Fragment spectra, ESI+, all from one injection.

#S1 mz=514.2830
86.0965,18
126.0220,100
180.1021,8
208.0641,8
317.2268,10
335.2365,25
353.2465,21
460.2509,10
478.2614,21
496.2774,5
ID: Likely formula C26H43NO7S ([M+H]+, ion C26H44NO7S+). Confidence 0.90. tR 3.9 min.
Fragment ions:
  86.0965: C5H12N+
  126.0220: C2H8NO3S+
  180.1021: C10H14NO2+
  208.0641: C7H14NO4S+
  317.2268: C24H29+ (loss of C2H15NO7S)
  335.2365: C24H31O+ (loss of C2H13NO6S)
  353.2465: C24H33O2+ (loss of C2H11NO5S)
  460.2509: C26H38NO4S+ (loss of 3 H2O)
  478.2614: C26H40NO5S+ (loss of 2 H2O)
Ranked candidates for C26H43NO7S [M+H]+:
  CC(CCC(=O)NCCS(=O)(=O)O)C1CCC2C3C(=O)C(O)C4CC(O)CCC4(C)C3CCC12C (in silico): 0.06
  7-oxo-taurodeoxycholate, CC(CCC(=O)NCCS(=O)(=O)O)C1CCC2C3C(=O)CC4CC(O)CCC4(C)C3CC(O)C12C: 0.06
  other: 0.88

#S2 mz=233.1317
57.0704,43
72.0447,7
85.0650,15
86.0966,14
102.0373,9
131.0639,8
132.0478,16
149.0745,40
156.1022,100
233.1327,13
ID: Likely formula C10H20N2O2S ([M+H]+, ion C10H21N2O2S+). Likely class: Carboxylic acids and derivatives. Confidence 0.99. tR 3.7 min.
Fragment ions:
  57.0704: C4H9+ (loss of C6H12N2O2S)
  72.0447: C3H6NO+ (loss of C7H15NOS)
  85.0650: C5H9O+ (loss of C5H12N2OS)
  86.0966: C5H12N+ (loss of C5H9NO2S)
  102.0373: C4H8NS+ (loss of C6H13NO2)
  131.0639: C5H11N2S+ (loss of C5H10O2)
  132.0478: C5H10NOS+ (loss of C5H11NO)
  149.0745: C5H13N2OS+ (loss of C5H8O)
  156.1022: C8H14NO2+ (loss of C2H7NS)
  233.1327: C10H21N2O2S+ precursor
Ranked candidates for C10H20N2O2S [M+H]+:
  CCC(C)C(=O)NCCC(=O)NCCS (in silico): 0.15
  other: 0.85

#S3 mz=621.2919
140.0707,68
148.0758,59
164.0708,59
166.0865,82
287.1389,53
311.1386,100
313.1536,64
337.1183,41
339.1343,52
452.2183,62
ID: Likely formula C33H40N4O8 ([M+H]+, ion C33H41N4O8+). Confidence 0.98. tR 3.7 min.
Fragment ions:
  140.0707: C7H10NO2+
  148.0758: C9H10NO+
  164.0708: C9H10NO2+
  166.0865: C9H12NO2+
  287.1389: C16H19N2O3+
  311.1386: C18H19N2O3+
  313.1536: C18H21N2O3+
  337.1183: C19H17N2O4+
  339.1343: C19H19N2O4+
  452.2183: C25H30N3O5+ (loss of C8H11NO3)

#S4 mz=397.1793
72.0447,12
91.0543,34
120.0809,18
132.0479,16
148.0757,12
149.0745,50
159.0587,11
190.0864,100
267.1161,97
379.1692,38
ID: Likely formula C19H28N2O5S ([M+H]+, ion C19H29N2O5S+). Confidence 0.98. tR 3.9 min.
Fragment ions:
  72.0447: C3H6NO+
  91.0543: C7H7+
  120.0809: C8H10N+
  132.0479: C5H10NOS+
  148.0757: C9H10NO+
  149.0745: C5H13N2OS+
  159.0587: C6H11N2OS+
  190.0864: C11H12NO2+
  267.1161: C13H19N2O2S+ (loss of C6H10O3)
  379.1692: C19H27N2O4S+ (loss of H2O)
Ranked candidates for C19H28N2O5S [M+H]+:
  CC(C)(CO)C(O)C(=O)NCCC(=O)NCCSC(=O)Cc1ccccc1 (in silico): 0.24
  other: 0.76

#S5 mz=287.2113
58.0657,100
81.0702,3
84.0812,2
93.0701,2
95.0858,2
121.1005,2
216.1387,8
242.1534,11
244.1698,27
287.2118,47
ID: C18H27N2O+ fits the precursor and fragments; [M+H]+ of C18H26N2O. Structure not assigned. tR 4.0 min.
Fragment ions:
  58.0657: C3H8N+
  216.1387: C14H18NO+ (loss of C4H9N)
  242.1534: C16H20NO+ (loss of C2H7N)
  244.1698: C16H22NO+ (loss of C2H5N)
  287.2118: C18H27N2O+ precursor

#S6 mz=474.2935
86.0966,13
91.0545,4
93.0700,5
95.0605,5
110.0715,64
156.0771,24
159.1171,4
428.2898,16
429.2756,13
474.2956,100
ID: The ion is C26H40N3O5+. Confidence 0.97. tR 4.0 min.
Fragment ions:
  86.0966: C5H12N+
  91.0545: C7H7+
  93.0700: C7H9+
  95.0605: C5H7N2+
  110.0715: C5H8N3+
  156.0771: C6H10N3O2+
  159.1171: C12H15+
  428.2898: C25H38N3O3+ (loss of CH2O2)
  429.2756: C25H37N2O4+ (loss of CH3NO)
  474.2956: C26H40N3O5+ precursor

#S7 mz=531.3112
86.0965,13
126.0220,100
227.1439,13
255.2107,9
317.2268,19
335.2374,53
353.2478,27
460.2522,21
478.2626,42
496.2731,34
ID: Tentative composition C26H47N2O7S+. Likely class: Steroids and steroid derivatives. Confidence 0.67. tR 3.8 min.
Fragment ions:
  86.0965: C5H12N+
  126.0220: C2H8NO3S+
  227.1439: C16H19O+
  255.2107: C19H27+
  460.2522: C26H38NO4S+ (loss of H9NO3)
  478.2626: C26H40NO5S+ (loss of 2 H2O + NH3)
  496.2731: C26H42NO6S+ (loss of H2O + NH3)
Ranked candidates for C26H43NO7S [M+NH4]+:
  CC(CCC(=O)NCCS(=O)(=O)O)C1CCC2C3C(=O)C(O)C4CC(O)CCC4(C)C3CCC12C (in silico): 0.14
  other: 0.86

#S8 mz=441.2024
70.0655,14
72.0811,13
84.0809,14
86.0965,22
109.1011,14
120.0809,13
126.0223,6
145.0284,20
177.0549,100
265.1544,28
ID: [M+H]+ of C24H28N2O6: Diferuloyl putrescine, COc1cc(C=CC(=O)NCCCCNC(=O)C=Cc2ccc(O)c(OC)c2)ccc1O. Likely class: Cinnamic acids and derivatives. Confidence 0.91. tR 3.7 min.
Fragment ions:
  70.0655: C4H8N+
  72.0811: C4H10N+
  84.0809: C5H10N+
  86.0965: C5H12N+
  109.1011: C8H13+
  120.0809: C8H10N+
  145.0284: C9H5O2+
  177.0549: C10H9O3+ feruloyl acylium
  265.1544: C14H21N2O3+ (piece *NCCCCNC(=O)C=Cc1ccc(O)c(OC)c1)
Ranked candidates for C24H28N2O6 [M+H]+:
  Diferuloyl putrescine, COc1cc(C=CC(=O)NCCCCNC(=O)C=Cc2ccc(O)c(OC)c2)ccc1O: 0.91
  other: 0.09

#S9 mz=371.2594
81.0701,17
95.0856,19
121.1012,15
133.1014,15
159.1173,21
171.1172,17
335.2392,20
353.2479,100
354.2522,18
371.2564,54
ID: The ion is best explained as C24H35O3+. tR 3.9 min.
Fragment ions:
  81.0701: C6H9+
  95.0856: C7H11+
  121.1012: C9H13+
  133.1014: C10H13+
  159.1173: C12H15+
  171.1172: C13H15+
  353.2479: C24H33O2+ (loss of H2O)
  371.2564: C24H35O3+ precursor

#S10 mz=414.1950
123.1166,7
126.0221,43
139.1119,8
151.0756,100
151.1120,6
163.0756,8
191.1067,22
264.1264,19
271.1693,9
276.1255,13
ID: Likely formula C20H31NO6S ([M+H]+, ion C20H32NO6S+). Likely class: Benzopyrans. Confidence 0.98. tR 3.9 min.
Fragment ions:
  123.1166: C9H15+
  126.0221: C2H8NO3S+
  139.1119: C9H15O+
  151.0756: C9H11O2+
  151.1120: C10H15O+
  163.0756: C10H11O2+
  191.1067: C12H15O2+
  264.1264: C11H22NO4S+ (loss of C9H10O2)
  271.1693: C18H23O2+ (loss of C2H9NO4S)
  276.1255: C12H22NO4S+ (loss of C8H10O2)
Ranked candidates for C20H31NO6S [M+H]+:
  Cc1c(O)cc2c(c1C)OC(C)(CCCC(C)C(=O)NCCS(=O)(=O)O)CC2 (in silico): 0.21
  other: 0.79

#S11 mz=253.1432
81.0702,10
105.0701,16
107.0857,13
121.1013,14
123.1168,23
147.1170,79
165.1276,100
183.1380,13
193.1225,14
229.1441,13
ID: The ion is C14H21O4+. Confidence 0.99. tR 3.7 min.
Fragment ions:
  81.0702: C6H9+ (loss of C8H12O4)
  105.0701: C8H9+ (loss of C6H12O4)
  107.0857: C8H11+ (loss of C6H10O4)
  121.1013: C9H13+ (loss of C5H8O4)
  123.1168: C9H15+ (loss of C5H6O4)
  147.1170: C11H15+ (loss of C3H6O4)
  165.1276: C11H17O+ (loss of C3H4O3)
  183.1380: C11H19O2+ (loss of C3H2O2)
  193.1225: C12H17O2+ (loss of C2H4O2)

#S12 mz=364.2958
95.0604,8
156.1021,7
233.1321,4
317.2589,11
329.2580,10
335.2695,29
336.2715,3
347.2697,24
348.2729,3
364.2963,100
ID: The ion is C21H38N3O2+. Confidence 0.99. tR 3.9 min.
Fragment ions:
  95.0604: C5H7N2+
  156.1021: C8H14NO2+
  317.2589: C20H33N2O+ (loss of CH5NO)
  329.2580: C21H33N2O+ (loss of H2O + NH3)
  335.2695: C20H35N2O2+ (loss of CH3N)
  347.2697: C21H35N2O2+ (loss of NH3)
  364.2963: C21H38N3O2+ precursor

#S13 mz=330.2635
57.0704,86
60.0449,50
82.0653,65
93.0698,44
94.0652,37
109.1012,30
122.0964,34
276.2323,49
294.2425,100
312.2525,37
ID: Likely formula C18H35NO4 ([M+H]+, ion C18H36NO4+). Confidence 0.96. tR 3.8 min.
Fragment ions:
  57.0704: C4H9+
  60.0449: C2H6NO+
  82.0653: C5H8N+
  93.0698: C7H9+
  94.0652: C6H8N+
  109.1012: C8H13+
  122.0964: C8H12N+
  276.2323: C18H30NO+ (loss of 3 H2O)
  294.2425: C18H32NO2+ (loss of 2 H2O)
  312.2525: C18H34NO3+ (loss of H2O)

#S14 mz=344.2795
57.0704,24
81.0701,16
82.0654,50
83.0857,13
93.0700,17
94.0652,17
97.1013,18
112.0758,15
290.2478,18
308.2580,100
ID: The ion is C19H38NO4+. Confidence 0.99. tR 3.8 min.
Fragment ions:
  57.0704: C4H9+
  81.0701: C6H9+
  82.0654: C5H8N+
  83.0857: C6H11+
  93.0700: C7H9+
  94.0652: C6H8N+
  97.1013: C7H13+
  112.0758: C6H10NO+
  290.2478: C19H32NO+ (loss of 3 H2O)
  308.2580: C19H34NO2+ (loss of 2 H2O)

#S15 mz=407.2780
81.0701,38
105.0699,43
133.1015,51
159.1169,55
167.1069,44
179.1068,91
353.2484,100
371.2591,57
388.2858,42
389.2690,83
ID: Formula only (level 4): ion C24H39O5+; adduct uncertain. tR 3.8 min.
Fragment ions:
  81.0701: C6H9+
  105.0699: C8H9+
  133.1015: C10H13+
  159.1169: C12H15+
  167.1069: C10H15O2+
  179.1068: C11H15O2+
  353.2484: C24H33O2+ (loss of 3 H2O)
  371.2591: C24H35O3+ (loss of 2 H2O)
  389.2690: C24H37O4+ (loss of H2O)

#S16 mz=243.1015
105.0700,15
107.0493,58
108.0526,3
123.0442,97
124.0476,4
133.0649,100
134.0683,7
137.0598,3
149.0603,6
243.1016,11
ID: Neutral formula C15H14O3 ([M+H]+); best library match Equol, SMILES Oc1ccc(C2COc3cc(O)ccc3C2)cc1. tR 4.1 min.
Fragment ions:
  105.0700: C8H9+ (loss of C7H6O3)
  107.0493: C7H7O+ hydroxybenzyl
  123.0442: C7H7O2+ (loss of C8H8O)
  133.0649: C9H9O+ (loss of C6H6O2)
  137.0598: C8H9O2+ (loss of C7H6O)
  149.0603: C9H9O2+ (piece *C1COc2cc(O)ccc2C1)
  243.1016: C15H15O3+ precursor

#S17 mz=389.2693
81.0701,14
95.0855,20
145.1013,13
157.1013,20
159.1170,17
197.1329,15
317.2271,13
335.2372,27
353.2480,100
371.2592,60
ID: The ion is C24H37O4+. Confidence 1.00. tR 3.9 min.
Fragment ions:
  81.0701: C6H9+
  95.0855: C7H11+
  145.1013: C11H13+
  157.1013: C12H13+
  159.1170: C12H15+
  197.1329: C15H17+ (loss of C9H20O4)
  317.2271: C24H29+ (loss of H8O4)
  335.2372: C24H31O+ (loss of 3 H2O)
  353.2480: C24H33O2+ (loss of 2 H2O)
  371.2592: C24H35O3+ (loss of H2O)

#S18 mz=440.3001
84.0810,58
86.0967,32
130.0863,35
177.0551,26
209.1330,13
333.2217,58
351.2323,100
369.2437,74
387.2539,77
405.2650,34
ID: The ion is C24H42NO6+. Likely class: Steroids and steroid derivatives. Confidence 0.98. tR 4.0 min.
Fragment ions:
  177.0551: C10H9O3+
  209.1330: C16H17+
  351.2323: C24H31O2+ (loss of H11NO4)
  369.2437: C24H33O3+ (loss of H9NO3)
  387.2539: C24H35O4+ (loss of 2 H2O + NH3)
  405.2650: C24H37O5+ (loss of H2O + NH3)

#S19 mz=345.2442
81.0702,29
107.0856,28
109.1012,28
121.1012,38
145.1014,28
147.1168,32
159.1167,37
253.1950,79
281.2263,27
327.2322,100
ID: The ion is C22H33O3+. Confidence 1.00. tR 4.1 min.
Fragment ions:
  81.0702: C6H9+
  107.0856: C8H11+
  109.1012: C8H13+
  121.1012: C9H13+
  145.1014: C11H13+
  147.1168: C11H15+ (loss of C11H18O3)
  159.1167: C12H15+ (loss of C10H18O3)
  253.1950: C19H25+ (loss of C3H8O3)
  281.2263: C21H29+ (loss of CH2O2 + H2O)
  327.2322: C22H31O2+ (loss of H2O)
Ranked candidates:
  Dinorhyocholic acid, CC(C(=O)O)C1CCC2C3C(O)C(O)C4CC(O)CCC4(C)C3CCC12C as [M+H-2H2O]+: 0.17
  CC1C(=O)OC2CC3C4CCC5CC6OC6CC5(C)C4CCC3(C)C21 as [M+H]+: 0.09
  CC1C(=O)OC2CC3C4CCC5CC(O)C(O)CC5(C)C4CCC3(C)C21 as [M+H-H2O]+: 0.07
  CC(C(=O)O)C1CCC2C3CC(=O)C45CC4CCC5(C)C3CCC12C as [M+H]+: 0.04
  CC1C(=O)OC2CC3C4CCC5CC(=O)CCC5(C)C4CCC3(C)C21 as [M+H]+: 0.04
  other: 0.59

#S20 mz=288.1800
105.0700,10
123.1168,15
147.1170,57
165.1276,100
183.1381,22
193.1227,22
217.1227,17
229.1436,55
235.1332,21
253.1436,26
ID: Likely formula C14H22O5 ([M+NH4]+, ion C14H26NO5+). Confidence 0.99. tR 3.7 min.
Fragment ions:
  105.0700: C8H9+ (loss of C6H17NO5)
  123.1168: C9H15+ (loss of C5H11NO5)
  147.1170: C11H15+ (loss of C3H11NO5)
  165.1276: C11H17O+ (loss of C3H9NO4)
  183.1381: C11H19O2+ (loss of C3H7NO3)
  193.1227: C12H17O2+ (loss of C2H9NO3)
  217.1227: C14H17O2+ (loss of H9NO3)
  229.1436: C12H21O4+ (loss of C2H5NO)
  235.1332: C14H19O3+ (loss of 2 H2O + NH3)
  253.1436: C14H21O4+ (loss of H2O + NH3)
